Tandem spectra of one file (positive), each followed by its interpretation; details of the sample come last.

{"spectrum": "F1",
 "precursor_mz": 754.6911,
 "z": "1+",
 "msms": [[102.1281, 72], [184.0741, 24], [202.0781, 78], [203.0821, 18], [228.9655, 32], [363.2899, 18, "C23H39O3+"], [377.3049, 21, "C24H41O3+"], [391.3212, 69, "C25H43O3+"], [453.3927, 37, "C28H53O4+"], [481.4244, 41, "C30H57O4+"], [509.4566, 100, "C32H61O4+"], [537.4885, 57, "C34H65O4+"], [565.5201, 32, "C36H69O4+"], [593.5471, 19]]}
Annotation: The ion is C46H92NO6+. Class: Glycerolipids. Retention 11.0 min. Energy setting: 23.

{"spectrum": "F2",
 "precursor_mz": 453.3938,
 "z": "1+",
 "msms": [[57.0699, 4, "C4H9+"], [71.0855, 3, "C5H11+"], [81.0699, 6, "C6H9+"], [85.1012, 2, "C6H13+"], [95.0855, 4, "C7H11+"], [99.0803, 2, "C6H11O+"], [109.1012, 3, "C8H13+"], [127.1115, 3, "C8H15O+"], [155.1432, 6, "C10H19O+"], [183.1741, 4, "C12H23O+"], [211.2054, 2, "C14H27O+"], [228.9634, 3], [345.8997, 1], [453.3933, 100, "C28H53O4+ precursor"]]}
Annotation: The ion is C28H53O4+. May be an in-source fragment. Retention 10.9 min. Energy setting: 23.

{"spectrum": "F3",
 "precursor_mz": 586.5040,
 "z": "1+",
 "msms": [[75.9165, 20], [89.0595, 100], [128.0043, 22], [133.0862, 52], [177.1125, 36], [228.9637, 24], [295.0386, 21], [369.3008, 26, "C22H41O4+"], [397.3323, 71, "C24H45O4+"], [425.3625, 78, "C26H49O4+"], [481.7831, 21], [569.4256, 25]]}
Annotation: Ion formula probably C34H68NO6+. Retention 10.9 min. Energy setting: 23.

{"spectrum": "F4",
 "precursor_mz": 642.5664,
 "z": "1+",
 "msms": [[102.1279, 54], [135.0805, 59, "C9H11O+"], [191.1069, 100, "C12H15O2+"], [228.9667, 55], [325.1798, 39], [397.3341, 39], [425.3632, 97, "C26H49O4+"], [453.3912, 93], [481.4258, 92, "C30H57O4+"]]}
Annotation: The ion is C38H76NO6+. Class: Glycerolipids. Retention 10.9 min. Energy setting: 23.

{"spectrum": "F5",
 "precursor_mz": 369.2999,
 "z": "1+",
 "msms": [[57.0699, 14, "C4H9+"], [67.0542, 1, "C5H7+"], [71.0855, 1], [81.0699, 8, "C6H9+"], [99.0804, 3, "C6H11O+"], [109.1011, 4, "C8H13+"], [127.1117, 25, "C8H15O+"], [145.1226, 1], [155.1431, 2, "C10H19O+"], [202.0895, 1], [225.1849, 2, "C14H25O2+"], [228.9658, 2], [327.0784, 1], [369.2998, 100, "C22H41O4+ precursor"]]}
Annotation: The ion is C22H41O4+. Class: Fatty Acyls. May be an in-source fragment. Retention 11.0 min. Energy setting: 23.

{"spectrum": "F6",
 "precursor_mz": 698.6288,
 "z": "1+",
 "msms": [[102.1278, 40], [228.9597, 23], [228.9711, 26], [231.9637, 25], [295.1030, 46], [334.8336, 23], [369.1245, 28], [397.3308, 27, "C24H45O4+"], [453.3950, 32, "C28H53O4+"], [481.4271, 32], [509.4553, 100, "C32H61O4+"], [537.4882, 72, "C34H65O4+"], [621.7999, 27]]}
Annotation: The ion is C42H84NO6+. Class: Glycerolipids. Retention 10.9 min. Energy setting: 23.

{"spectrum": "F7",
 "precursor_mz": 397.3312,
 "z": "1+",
 "msms": [[57.0699, 7, "C4H9+"], [67.0543, 1, "C5H7+"], [71.0856, 2, "C5H11+"], [81.0699, 9, "C6H9+"], [85.1012, 1, "C6H13+"], [95.0856, 2, "C7H11+"], [99.0805, 2, "C6H11O+"], [109.1010, 2, "C8H13+"], [127.1117, 11, "C8H15O+"], [137.1324, 1, "C10H17+"], [155.1432, 10, "C10H19O+"], [225.1851, 1, "C14H25O2+"], [253.2159, 1, "C16H29O2+"], [397.3311, 100, "C24H45O4+ precursor"]]}
Annotation: The ion is C24H45O4+. Class: Fatty Acyls. May be an in-source fragment. Retention 10.9 min. Energy setting: 23.

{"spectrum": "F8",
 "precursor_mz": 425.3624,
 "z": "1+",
 "msms": [[57.0699, 5, "C4H9+"], [71.0854, 3, "C5H11+"], [81.0699, 10, "C6H9+"], [83.0856, 1, "C6H11+"], [85.1013, 2, "C6H13+"], [95.0855, 4, "C7H11+"], [99.0805, 2, "C6H11O+"], [109.1011, 2, "C8H13+"], [127.1116, 5, "C8H15O+"], [137.1323, 2, "C10H17+"], [155.1430, 10, "C10H19O+"], [183.1745, 3, "C12H23O+"], [188.1836, 1], [425.3623, 100, "C26H49O4+ precursor"]]}
Annotation: The ion is C26H49O4+. May be an in-source fragment. Retention 10.9 min. Energy setting: 23.

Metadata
Organism or sample type: Homo sapiens
Acquired on: Thermo Orbitrap Exploris 240
Strain: HFF-hTERT fibroblasts
Treatment: HCMV infection (TB40/E-GFP)
Time: 72 hours post infection
Material: cultured fibroblast cells
Study: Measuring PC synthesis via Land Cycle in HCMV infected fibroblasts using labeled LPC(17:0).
